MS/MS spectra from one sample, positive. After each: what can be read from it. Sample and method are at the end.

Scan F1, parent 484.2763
m/z 55.055: 0.067 [C4H7+] | 67.055: 0.067 [C5H7+] | 69.070: 0.050 [C5H9+] | 81.070: 0.111 [C6H9+] | 93.071: 0.059 [C7H9+] | 95.086: 0.150 [C7H11+] | 105.071: 0.065 [C8H9+] | 109.102: 0.068 [C8H13+] | 126.023: 0.420 [C2H8NO3S+] | 135.081: 0.047 [C9H11O+] | 151.076: 1.000 [C9H11O2+] | 175.113: 0.074 [C12H15O+] | 177.092: 0.057 [C11H13O2+] | 189.128: 0.056 [C13H17O+] | 191.108: 0.265 [C12H15O2+] | 341.246: 0.049 | 346.206: 0.068 [C17H32NO4S+] | 359.260: 0.100 [C23H35O3+].
C25H42NO6S+; most likely C25H41NO6S as [M+H]+. No structure assigned. Likely class: Prenol lipids. Confidence 0.96. It comes off at 7.0 min.
Structure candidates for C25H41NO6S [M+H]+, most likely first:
- 0.20 Cc1c(O)cc2c(c1C)OC(C)(CCCC(C)CCCC(C)C(=O)NCCS(=O)(=O)O)CC2 (in silico)
- 0.80 not listed

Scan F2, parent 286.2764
m/z 55.055: 0.132 [C4H7+] | 56.050: 0.137 [C3H6N+] | 57.071: 0.074 [C4H9+] | 67.055: 0.123 [C5H7+] | 69.070: 0.110 [C5H9+] | 71.086: 0.045 [C5H11+] | 79.055: 0.045 [C6H7+] | 81.070: 0.085 [C6H9+] | 82.066: 0.040 | 83.086: 0.062 [C6H11+] | 86.061: 0.028 | 93.070: 0.040 | 95.086: 0.078 [C7H11+] | 109.102: 0.028 | 121.102: 0.027 | 238.255: 0.101 [C16H32N+ (loss of CH4O2)] | 250.255: 0.077 [C17H32N+ (loss of 2 H2O)] | 268.265: 1.000 [C17H34NO+ (loss of H2O)].
C17H36NO2+; most likely C17H35NO2 as [M+H]+. No structure assigned. Likely class: Organooxygen compounds. Confidence 0.95. It comes off at 6.5 min.

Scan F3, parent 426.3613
m/z 55.055: 0.032 | 56.890: 0.017 | 57.034: 0.035 | 57.070: 0.017 | 58.955: 0.016 | 60.081: 0.105 [C3H10N+] | 67.055: 0.021 | 69.070: 0.035 | 71.086: 0.022 | 81.070: 0.027 | 85.029: 1.000 [C4H5O2+] | 93.070: 0.021 | 95.086: 0.042 [C7H11+] | 144.103: 0.044 [C7H14NO2+] | 269.259: 0.023 | 426.360: 0.563 [C25H48NO4+ (precursor)].
Composition C25H48NO4+; not identified further. Likely class: Fatty Acyls. Confidence 1.00. It comes off at 7.3 min.

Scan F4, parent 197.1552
m/z 57.070: 1.000 [C4H9+] | 79.054: 0.036 | 83.050: 0.120 [C5H7O+] | 95.086: 0.079 [C7H11+] | 110.997: 0.032 | 111.976: 0.037 | 123.081: 0.049 [C8H11O+ (loss of C4H10O)] | 127.077: 0.039 | 141.092: 0.809 [C8H13O2+ (loss of C4H8)] | 197.155: 0.704 [C12H21O2+ (precursor)].
Composition C12H21O2+; not identified further. Confidence 1.00. It comes off at 7.1 min.

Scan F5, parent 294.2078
m/z 55.019: 0.059 [C3H3O+] | 57.071: 0.459 [C4H9+] | 67.055: 0.169 [C5H7+] | 69.071: 0.056 [C5H9+] | 81.070: 0.203 [C6H9+] | 82.074: 0.051 | 83.086: 0.053 [C6H11+] | 95.086: 0.141 [C7H11+] | 96.090: 0.087 | 137.060: 0.062 [C8H9O2+] | 161.098: 0.592 [C11H13O+] | 165.056: 0.225 [C9H9O3+] | 175.113: 0.110 [C12H15O+] | 179.108: 0.181 [C11H15O2+] | 203.109: 0.294 | 221.119: 1.000 [C13H17O3+ (loss of C4H11N)] | 276.204: 0.058 | 277.182: 0.062 [C17H25O3+ (loss of NH3)].
Composition C17H28NO3+; not identified further. Confidence 1.00. It comes off at 7.5 min.

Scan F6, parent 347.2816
m/z 55.055: 0.181 [C4H7+] | 57.070: 0.187 [C4H9+] | 67.055: 0.956 [C5H7+] | 69.070: 0.224 [C5H9+] | 79.055: 0.217 [C6H7+] | 81.070: 1.000 [C6H9+] | 85.102: 0.199 [C6H13+] | 93.071: 0.234 [C7H9+] | 95.086: 0.684 [C7H11+] | 107.086: 0.175 [C8H11+] | 109.102: 0.327 [C8H13+] | 113.097: 0.184 [C7H13O+] | 123.118: 0.255 [C9H15+] | 133.102: 0.246 [C10H13+] | 261.223: 0.214 [C18H29O+ (loss of CH10O4)] | 279.233: 0.684 [C18H31O2+ (loss of CH8O3)] | 293.249: 0.335 [C19H33O2+ (loss of 3 H2O)] | 311.260: 0.186 [C19H35O3+ (loss of 2 H2O)].
C19H39O5+; most likely C19H38O5 as [M+H]+. No structure assigned. Likely class: Fatty Acyls. Confidence 0.98. It comes off at 6.5 min.
Structure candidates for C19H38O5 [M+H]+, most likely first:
- 0.30 methyl (9S,12S,13S)-9,12,13-trihydroxyoctadecanoate, CCCCCC(O)C(O)CCC(O)CCCCCCCC(=O)OC
- 0.05 methyl 9,10,13-trihydroxyoctadecanoate, CCCCCC(O)CCC(O)C(O)CCCCCCCC(=O)OC
- 0.03 methyl 9,10,12-trihydroxyoctadecanoate, CCCCCCC(O)CC(O)C(O)CCCCCCCC(=O)OC
- 0.03 CCCCCC(O)C(O)CC(O)CCCCCCCCC(=O)OC (in silico)
- 0.59 not listed

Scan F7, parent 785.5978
m/z 81.070: 0.186 [C6H9+] | 93.071: 0.074 [C7H9+] | 95.086: 0.179 [C7H11+] | 105.070: 0.091 [C8H9+] | 107.086: 0.151 [C8H11+] | 109.102: 0.103 [C8H13+] | 119.086: 0.084 [C9H11+] | 121.102: 0.093 [C9H13+] | 133.102: 0.099 [C10H13+] | 135.118: 0.126 [C10H15+] | 147.118: 0.099 [C11H15+] | 149.134: 0.077 [C11H17+] | 161.134: 0.095 [C12H17+] | 175.149: 0.069 [C13H19+] | 189.165: 0.062 [C14H21+] | 215.181: 0.074 [C16H23+] | 339.270: 0.137 [C24H35O+] | 357.281: 1.000 [C24H37O2+].
Composition C48H81O8+; not identified further. Likely class: Steroids and steroid derivatives. Confidence 1.00. It comes off at 7.0 min.
Structure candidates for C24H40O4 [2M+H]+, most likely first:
- 0.30 Deoxycholic acid, CC(CCC(=O)O)C1CCC2C3CCC4CC(O)CCC4(C)C3CC(O)C12C
- 0.04 ChenoDeoxyCholic acid, CC(CCC(=O)O)C1CCC2C3C(O)CC4CC(O)CCC4(C)C3CCC12C
- 0.66 not listed

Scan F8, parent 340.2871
m/z 55.055: 0.056 [C4H7+] | 57.070: 0.075 [C4H9+] | 67.055: 0.111 [C5H7+] | 69.070: 0.110 [C5H9+] | 79.055: 0.114 [C6H7+] | 81.034: 0.113 [C5H5O+] | 81.070: 0.124 [C6H9+] | 93.070: 0.123 [C7H9+] | 95.049: 0.121 [C6H7O+] | 95.086: 0.063 [C7H11+] | 105.070: 0.066 [C8H9+] | 107.086: 0.086 [C8H11+] | 133.102: 0.050 [C10H13+] | 147.118: 0.056 [C11H15+] | 151.112: 0.122 [C10H15O+] | 161.133: 0.072 [C12H17+] | 277.218: 1.000 [C18H29O2+ (loss of C2H9NO)] | 295.227: 0.189 [C18H31O3+ (loss of C2H7N)].
C20H38NO3+; most likely C20H34O3 as [M+NH4]+. No structure assigned. Confidence 0.89. It comes off at 7.7 min.
Structure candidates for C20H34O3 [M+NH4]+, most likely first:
- 0.30 ethyl 9-(5-pentylfuran-2-yl)nonanoate, CCCCCc1ccc(CCCCCCCCC(=O)OCC)o1
- 0.04 11-(5-pentylfuran-2-yl)undecanoic acid, CCCCCc1ccc(CCCCCCCCCCC(=O)O)o1
- 0.66 not listed

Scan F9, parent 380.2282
m/z 67.055: 0.070 [C5H7+] | 69.070: 0.226 [C5H9+] | 75.027: 0.706 [C3H7S+] | 81.070: 0.076 [C6H9+] | 92.054: 0.227 [C3H10NS+] | 93.070: 0.063 [C7H9+] | 95.086: 0.103 [C7H11+] | 111.118: 0.112 [C8H15+] | 123.081: 0.139 [C8H11O+] | 139.113: 0.078 [C9H15O+] | 151.076: 1.000 [C9H11O2+] | 177.092: 0.087 [C11H13O2+] | 191.108: 0.322 [C12H15O2+] | 230.159: 0.595 [C12H24NOS+] | 242.158: 0.101 [C13H24NOS+] | 271.171: 0.105 [C18H23O2+] | 289.182: 0.092 [C18H25O3+ (loss of C3H9NS)] | 380.227: 0.267 [C21H34NO3S+ (precursor)].
C21H34NO3S+; most likely C21H33NO3S as [M+H]+. No structure assigned. Likely class: Benzopyrans. Confidence 0.97. It comes off at 6.5 min.
Structure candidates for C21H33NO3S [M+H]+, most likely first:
- 0.21 CSCCNC(=O)C(C)CCCC1(C)CCc2cc(O)c(C)c(C)c2O1 (in silico)
- 0.79 not listed

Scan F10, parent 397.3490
m/z 55.055: 0.064 [C4H7+] | 57.071: 0.058 [C4H9+] | 69.070: 0.129 [C5H9+] | 81.070: 0.096 [C6H9+] | 84.081: 0.078 | 93.071: 0.061 [C7H9+] | 95.086: 0.136 [C7H11+] | 97.102: 0.076 [C7H13+] | 105.071: 0.060 [C8H9+] | 109.102: 0.077 [C8H13+] | 119.086: 0.084 [C9H11+] | 135.081: 1.000 [C9H11O+] | 161.098: 0.379 [C11H13O+] | 174.105: 0.083 | 175.113: 0.994 [C12H15O+] | 187.112: 0.073 [C13H15O+] | 189.129: 0.466 [C13H17O+] | 397.348: 0.245 [C28H45O+ (precursor)].
Composition C28H45O+; not identified further. Confidence 0.94. It comes off at 7.2 min.

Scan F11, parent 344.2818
m/z 55.055: 0.576 [C4H7+] | 67.055: 1.000 [C5H7+] | 69.070: 0.450 [C5H9+] | 79.055: 0.560 [C6H7+] | 81.070: 0.944 [C6H9+] | 83.086: 0.290 [C6H11+] | 91.055: 0.329 [C7H7+] | 93.070: 0.568 [C7H9+] | 95.086: 0.583 [C7H11+] | 107.086: 0.411 [C8H11+] | 109.102: 0.449 [C8H13+] | 119.086: 0.262 [C9H11+] | 121.102: 0.358 [C9H13+] | 133.102: 0.310 [C10H13+] | 135.118: 0.268 [C10H15+] | 139.113: 0.289 [C9H15O+] | 173.119: 0.298 [C9H17O3+] | 277.217: 0.670 [C18H29O2+ (loss of CH9NO2)].
Composition C19H38NO4+; not identified further. Likely class: Fatty Acyls. Confidence 1.00. It comes off at 7.6 min.

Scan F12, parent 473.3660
m/z 55.055: 0.076 [C4H7+] | 67.055: 0.101 [C5H7+] | 69.070: 0.087 [C5H9+] | 81.070: 0.172 [C6H9+] | 83.086: 0.078 [C6H11+] | 93.070: 0.158 [C7H9+] | 95.086: 0.185 [C7H11+] | 105.071: 0.104 [C8H9+] | 107.086: 0.093 [C8H11+] | 109.102: 0.110 [C8H13+] | 119.086: 0.089 [C9H11+] | 121.102: 0.089 [C9H13+] | 135.081: 0.066 [C9H11O+] | 163.150: 0.063 [C12H19+] | 277.182: 0.145 [C17H25O3+] | 437.342: 0.093 [C30H45O2+ (loss of 2 H2O)] | 455.353: 0.283 [C30H47O3+ (loss of H2O)] | 473.366: 1.000 [C30H49O4+ (precursor)].
Composition C30H49O4+; not identified further. Confidence 1.00. It comes off at 7.5 min.

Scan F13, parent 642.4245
m/z 67.055: 0.049 [C5H7+] | 69.070: 0.036 | 81.070: 0.076 [C6H9+] | 83.086: 0.036 | 91.054: 0.026 | 93.070: 0.026 | 95.086: 0.081 [C7H11+] | 109.102: 0.026 | 123.081: 0.067 [C8H11O+] | 151.076: 1.000 [C9H11O2+] | 175.077: 0.129 [C11H11O2+] | 191.107: 0.030 | 217.088: 0.062 [C13H13O3+] | 247.098: 0.046 [C14H15O4+] | 277.218: 0.034 | 291.087: 0.086 [C15H15O6+] | 413.342: 0.055 [C28H45O2+] | 431.354: 0.165 [C28H47O3+].
C34H60NO10+; most likely C34H56O10 as [M+NH4]+. No structure assigned. Likely class: Prenol lipids. Confidence 0.93. It comes off at 7.4 min.

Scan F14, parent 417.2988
m/z 55.055: 0.155 [C4H7+] | 57.070: 0.153 [C4H9+] | 60.045: 0.311 [C2H6NO+] | 69.070: 0.226 [C5H9+] | 70.029: 0.099 [C3H4NO+] | 83.086: 0.165 [C6H11+] | 95.086: 0.106 [C7H11+] | 97.102: 0.112 [C7H13+] | 106.051: 0.922 [C3H8NO3+] | 116.035: 0.357 [C4H6NO3+] | 145.062: 1.000 [C5H9N2O3+] | 163.072: 0.132 [C5H11N2O4+] | 237.223: 0.177 [C16H29O+] | 266.249: 0.169 [C17H32NO+] | 284.260: 0.137 [C17H34NO2+] | 312.255: 0.702 [C18H34NO3+] | 381.277: 0.165 [C21H37N2O4+ (loss of 2 H2O)] | 399.288: 0.509 [C21H39N2O5+ (loss of H2O)].
C21H41N2O6+; most likely C21H40N2O6 as [M+H]+. No structure assigned. Likely class: Carboxylic acids and derivatives. Confidence 0.98. It comes off at 7.5 min.
Structure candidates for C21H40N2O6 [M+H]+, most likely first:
- 0.15 CCCCCCCCCCCCCC(O)CC(=O)NCC(=O)NC(CO)C(=O)O (in silico)
- 0.06 CC(C)CCCCCCCCCCC(O)CC(=O)NCC(=O)NC(CO)C(=O)O (in silico)
- 0.79 not listed

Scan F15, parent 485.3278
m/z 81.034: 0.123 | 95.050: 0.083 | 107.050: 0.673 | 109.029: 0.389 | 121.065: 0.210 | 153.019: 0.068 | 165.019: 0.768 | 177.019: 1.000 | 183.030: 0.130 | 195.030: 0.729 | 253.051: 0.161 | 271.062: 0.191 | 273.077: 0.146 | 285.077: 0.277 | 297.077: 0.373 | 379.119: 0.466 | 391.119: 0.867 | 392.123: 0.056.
Unknown. It comes off at 6.7 min.

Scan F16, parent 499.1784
m/z 65.039: 0.061 [C5H5+] | 95.050: 0.038 | 107.050: 0.114 [C7H7O+] | 121.030: 0.057 [C7H5O2+] | 147.045: 0.068 [C9H7O2+] | 149.024: 0.120 [C8H5O3+] | 167.035: 0.125 [C8H7O4+] | 179.035: 1.000 [C9H7O4+] | 191.035: 0.147 [C10H7O4+] | 197.046: 0.205 [C9H9O5+] | 205.050: 0.042 [C11H9O4+] | 213.093: 0.127 [C14H13O2+] | 267.067: 0.046 [C16H11O4+] | 287.093: 0.215 [C16H15O5+] | 299.093: 0.662 [C17H15O5+] | 311.057: 0.061 [C17H11O6+] | 393.136: 0.118 [C23H21O6+] | 405.142: 0.052.
C30H27O7+; most likely C30H26O7 as [M+H]+. No structure assigned. Likely class: Diarylheptanoids. Confidence 0.97. It comes off at 6.7 min.
Structure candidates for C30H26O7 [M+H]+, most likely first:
- 0.04 COc1c(Cc2ccccc2O)c(O)c2c(c1Cc1ccccc1O)OC(c1ccc(O)cc1)CC2=O (in silico)
- 0.03 COc1c(Cc2ccccc2O)c(O)c(Cc2ccccc2O)c(O)c1C(=O)C=Cc1cccc(O)c1 (in silico)
- 0.03 COc1c(Cc2ccccc2O)c(O)c(Cc2ccccc2O)c2c1C(=O)CC(c1ccc(O)cc1)O2 (in silico)
- 0.90 not listed

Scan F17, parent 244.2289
m/z 67.055: 0.080 [C5H7+] | 69.070: 0.431 [C5H9+] | 81.070: 0.171 [C6H9+] | 83.086: 0.207 [C6H11+] | 85.065: 0.119 [C5H9O+] | 95.086: 0.601 [C7H11+] | 99.081: 0.118 [C6H11O+] | 107.086: 0.190 [C8H11+] | 109.102: 0.585 [C8H13+] | 121.102: 0.326 [C9H13+] | 123.118: 0.250 [C9H15+] | 127.113: 0.079 [C8H15O+] | 135.118: 0.189 | 149.133: 0.233 [C11H17+ (loss of C3H13NO2)] | 151.149: 0.471 [C11H19+ (loss of C3H11NO2)] | 191.181: 0.801 [C14H23+ (loss of 2 H2O + NH3)] | 209.192: 0.093 [C14H25O+ (loss of H2O + NH3)] | 227.202: 1.000 [C14H27O2+ (loss of NH3)].
Composition C14H30NO2+; not identified further. Confidence 1.00. It comes off at 6.9 min.

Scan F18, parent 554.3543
m/z 55.055: 0.047 [C4H7+] | 67.055: 0.040 [C5H7+] | 69.070: 0.064 [C5H9+] | 81.070: 0.077 [C6H9+] | 95.086: 0.104 [C7H11+] | 123.081: 0.096 [C8H11O+] | 126.023: 0.468 [C2H8NO3S+] | 151.076: 1.000 [C9H11O2+] | 161.096: 0.041 [C11H13O+] | 175.113: 0.114 [C12H15O+] | 177.092: 0.051 [C11H13O2+] | 189.129: 0.088 [C13H17O+] | 191.108: 0.266 [C12H15O2+] | 205.124: 0.066 [C13H17O2+] | 411.327: 0.056 [C28H43O2+] | 416.286: 0.053 [C22H42NO4S+] | 429.340: 0.079 [C28H45O3+] | 536.344: 0.055 [C30H50NO5S+ (loss of H2O)].
C30H52NO6S+; most likely C30H51NO6S as [M+H]+. No structure assigned. Likely class: Prenol lipids. Confidence 0.96. It comes off at 7.1 min.
Structure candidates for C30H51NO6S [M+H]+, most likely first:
- 0.20 Cc1c(O)cc2c(c1C)OC(C)(CCCC(C)CCCC(C)CCCC(C)C(=O)NCCS(=O)(=O)O)CC2 (in silico)
- 0.80 not listed

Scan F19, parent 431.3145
m/z 55.055: 0.120 [C4H7+] | 60.045: 0.452 [C2H6NO+] | 69.070: 0.210 [C5H9+] | 81.070: 0.143 [C6H9+] | 83.086: 0.161 [C6H11+] | 88.040: 0.103 [C3H6NO2+] | 95.086: 0.131 [C7H11+] | 97.102: 0.098 [C7H13+] | 106.051: 1.000 [C3H8NO3+] | 116.035: 0.365 [C4H6NO3+] | 145.062: 0.981 [C5H9N2O3+] | 151.040: 0.193 [C8H7O3+] | 163.072: 0.102 [C5H11N2O4+] | 280.265: 0.176 [C18H34NO+] | 298.276: 0.354 [C18H36NO2+] | 326.270: 0.645 [C19H36NO3+] | 395.293: 0.185 [C22H39N2O4+ (loss of 2 H2O)] | 413.303: 0.636 [C22H41N2O5+ (loss of H2O)].
C22H43N2O6+; most likely C22H42N2O6 as [M+H]+. No structure assigned. Likely class: Carboxylic acids and derivatives. Confidence 0.97. It comes off at 7.7 min.
Structure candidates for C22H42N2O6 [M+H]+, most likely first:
- 0.30 N-3-hydroxy-13-methyl-hexadecanoyl glycyl-serine, CC(C)CCCCCCCCCCCC(O)CC(=O)NCC(=O)NC(CO)C(=O)O
- 0.03 CCCCCCCCCCCCCCC(O)CC(=O)NCC(=O)NC(CO)C(=O)O (in silico)
- 0.03 CCCC(C)CCCCCCCCCC(O)CC(=O)NCC(=O)NC(CO)C(=O)O
- 0.64 not listed

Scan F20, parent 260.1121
m/z 57.060: 0.014 | 59.008: 0.015 | 59.069: 0.015 | 68.024: 0.015 | 79.055: 0.030 | 91.055: 0.105 [C7H7+] | 106.066: 0.397 [C7H8N+] | 107.050: 0.281 [C7H7O+] | 113.060: 0.025 | 118.066: 0.375 [C8H8N+] | 195.082: 0.072 [C14H11O+ (loss of CH7NS)] | 212.108: 1.000 [C14H14NO+ (loss of CH4S)] | 241.243: 0.016.
C15H18NOS+; most likely C15H17NOS as [M+H]+. No structure assigned. Confidence 0.99. It comes off at 6.8 min.
Structure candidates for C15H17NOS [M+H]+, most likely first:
- 0.20 CSCc1ccccc1NCc1ccccc1O (in silico)
- 0.80 not listed

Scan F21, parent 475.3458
m/z 55.055: 0.073 [C4H7+] | 67.055: 0.083 [C5H7+] | 69.070: 0.123 [C5H9+] | 81.071: 0.251 [C6H9+] | 93.070: 0.114 [C7H9+] | 95.086: 0.177 [C7H11+] | 105.071: 0.079 [C8H9+] | 107.086: 0.106 [C8H11+] | 109.102: 0.146 [C8H13+] | 133.102: 0.093 [C10H13+] | 137.097: 0.080 [C9H13O+] | 147.118: 0.079 [C11H15+] | 149.097: 0.074 [C10H13O+] | 165.092: 1.000 [C10H13O2+] | 203.108: 0.112 [C13H15O2+] | 205.124: 0.186 [C13H17O2+] | 439.322: 0.091 [C29H43O3+ (loss of 2 H2O)] | 457.336: 0.122 [C29H45O4+ (loss of H2O)].
Composition C29H47O5+; not identified further. Likely class: Prenol lipids. Confidence 0.99. It comes off at 7.4 min.

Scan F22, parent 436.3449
m/z 67.055: 0.052 [C5H7+] | 69.070: 0.055 [C5H9+] | 79.055: 0.069 [C6H7+] | 81.070: 0.065 [C6H9+] | 91.055: 0.064 [C7H7+] | 92.981: 0.041 | 93.070: 0.112 [C7H9+] | 95.086: 0.067 [C7H11+] | 105.071: 0.075 [C8H9+] | 119.048: 0.042 | 121.102: 0.074 [C9H13+] | 131.087: 0.060 [C10H11+] | 149.097: 1.000 [C10H13O+] | 183.118: 0.075 [C14H15+] | 373.276: 0.208 [C24H37O3+ (loss of C2H9NO)] | 382.352: 0.064.
Composition C26H46NO4+; not identified further. Confidence 0.94. It comes off at 7.6 min.

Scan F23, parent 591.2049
m/z 81.034: 0.117 [C5H5O+] | 107.050: 0.667 [C7H7O+] | 109.029: 0.347 [C6H5O2+] | 121.065: 0.292 [C8H9O+] | 165.019: 0.935 [C8H5O4+] | 177.019: 0.984 [C9H5O4+] | 183.030: 0.246 [C8H7O5+] | 195.030: 1.000 [C9H7O5+] | 213.093: 0.223 [C14H13O2+] | 253.051: 0.121 [C15H9O4+] | 271.061: 0.260 [C15H11O5+] | 273.078: 0.107 [C15H13O5+] | 285.077: 0.497 [C16H13O5+] | 297.077: 0.489 [C17H13O5+] | 379.120: 0.428 [C22H19O6+] | 391.119: 0.963 [C23H19O6+] | 485.161: 0.291 [C29H25O7+] | 497.163: 0.183 [C30H25O7+ (loss of C6H6O)].
C36H31O8+; most likely C36H30O8 as [M+H]+. No structure assigned. Likely class: Diarylheptanoids. Confidence 0.97. It comes off at 6.8 min.

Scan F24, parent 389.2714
m/z 67.055: 0.160 [C5H7+] | 93.070: 0.113 [C7H9+] | 95.086: 0.146 [C7H11+] | 105.070: 0.335 [C8H9+] | 107.086: 0.190 [C8H11+] | 109.102: 0.154 [C8H13+] | 119.086: 0.211 [C9H11+] | 133.102: 0.169 [C10H13+] | 145.102: 0.408 [C11H13+] | 147.118: 0.714 [C11H15+] | 157.102: 0.145 [C12H13+] | 161.133: 0.140 [C12H17+] | 197.134: 0.113 | 199.150: 0.129 | 213.165: 0.119 | 325.254: 0.889 [C23H33O+ (loss of CH2O2 + H2O)] | 353.247: 0.321 | 371.260: 1.000 [C24H35O3+ (loss of H2O)].
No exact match. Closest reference: Deoxycholic acid, CC(CCC(=O)O)C1CCC2C3CCC4CC(O)CCC4(C)C3CC(O)C12C ([M+H-H2O]+ 375.2894), shifted by +13.9793 (+O -H2). (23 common, 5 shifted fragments) That gives C24H37O4+. Reads as CH2 oxidized to a carbonyl. The formula is firmer than the structure. It comes off at 6.6 min.

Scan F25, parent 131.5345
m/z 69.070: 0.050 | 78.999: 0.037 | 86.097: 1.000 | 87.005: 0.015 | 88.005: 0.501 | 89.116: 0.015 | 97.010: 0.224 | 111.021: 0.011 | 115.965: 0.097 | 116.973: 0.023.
Unassigned. It comes off at 7.6 min.

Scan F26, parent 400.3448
m/z 55.055: 0.017 | 57.034: 0.020 | 57.070: 0.042 [C4H9+] | 60.081: 0.111 [C3H10N+] | 67.055: 0.015 | 71.086: 0.025 | 75.889: 0.014 | 81.070: 0.021 | 85.029: 1.000 [C4H5O2+] | 87.056: 0.022 | 95.086: 0.019 | 104.059: 0.014 | 133.062: 0.077 | 144.103: 0.020 | 341.271: 0.045 [C20H37O4+ (loss of C3H9N)] | 400.344: 0.578 [C23H46NO4+ (precursor)].
Composition C23H46NO4+; not identified further. Likely class: Fatty Acyls. Confidence 1.00. It comes off at 7.2 min.

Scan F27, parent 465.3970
m/z 57.998: 0.054 | 60.888: 0.048 | 65.985: 0.050 | 69.070: 0.134 [C5H9+] | 81.070: 0.129 [C6H9+] | 93.071: 0.092 [C7H9+] | 95.086: 0.127 [C7H11+] | 119.086: 0.069 [C9H11+] | 149.097: 1.000 [C10H13O+] | 151.076: 0.165 [C9H11O2+] | 175.112: 0.064 [C12H15O+] | 189.129: 0.742 [C13H17O+] | 190.131: 0.070 | 191.109: 0.096 [C12H15O2+] | 203.144: 0.069 [C14H19O+] | 411.366: 0.100 [C29H47O+ (loss of 3 H2O)].
Best ion formula, uncertain: C29H53O4+. Confidence 0.77. It comes off at 7.3 min.

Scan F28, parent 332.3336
m/z 57.070: 0.024 | 58.066: 0.353 [C3H8N+] | 69.070: 0.033 | 70.066: 0.023 | 79.055: 0.033 | 81.070: 0.065 [C6H9+] | 91.055: 1.000 [C7H7+] | 93.071: 0.039 | 95.086: 0.028 | 107.086: 0.038 | 117.071: 0.021 | 119.086: 0.027 | 121.102: 0.091 [C9H13+] | 139.113: 0.064 | 203.129: 0.096 | 240.270: 0.250 [C16H34N+ (loss of C7H8)] | 259.191: 0.107 | 332.333: 0.938 [C23H42N+ (precursor)].
Benzyl-dimethyl-tetradecylammonium, CCCCCCCCCCCCCC[N+](C)(C)Cc1ccccc1 or a close isomer (C23H42N, [M]+). Likely class: Benzene and substituted derivatives. Confidence 0.98. It comes off at 7.1 min.
Structure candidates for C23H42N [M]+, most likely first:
- 0.98 Benzyl-dimethyl-tetradecylammonium, CCCCCCCCCCCCCC[N+](C)(C)Cc1ccccc1
- 0.02 not listed

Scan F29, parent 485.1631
m/z 81.034: 0.128 [C5H5O+] | 95.050: 0.097 [C6H7O+] | 107.050: 0.695 [C7H7O+] | 109.029: 0.359 [C6H5O2+] | 121.066: 0.219 [C8H9O+] | 147.045: 0.066 [C9H7O2+] | 153.019: 0.082 [C7H5O4+] | 165.019: 0.792 [C8H5O4+] | 177.019: 1.000 [C9H5O4+] | 183.030: 0.181 [C8H7O5+] | 195.030: 0.905 [C9H7O5+] | 253.051: 0.123 [C15H9O4+] | 271.061: 0.200 [C15H11O5+] | 273.077: 0.133 [C15H13O5+] | 285.077: 0.245 [C16H13O5+] | 297.077: 0.438 [C17H13O5+] | 379.119: 0.560 [C22H19O6+] | 391.120: 0.974 [C23H19O6+ (loss of C6H6O)].
C29H25O7+; most likely C29H24O7 as [M+H]+. No structure assigned. Likely class: Diarylheptanoids. Confidence 0.98. It comes off at 6.6 min.

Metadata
Species: Mus musculus
Instrument: Q Exactive
Title: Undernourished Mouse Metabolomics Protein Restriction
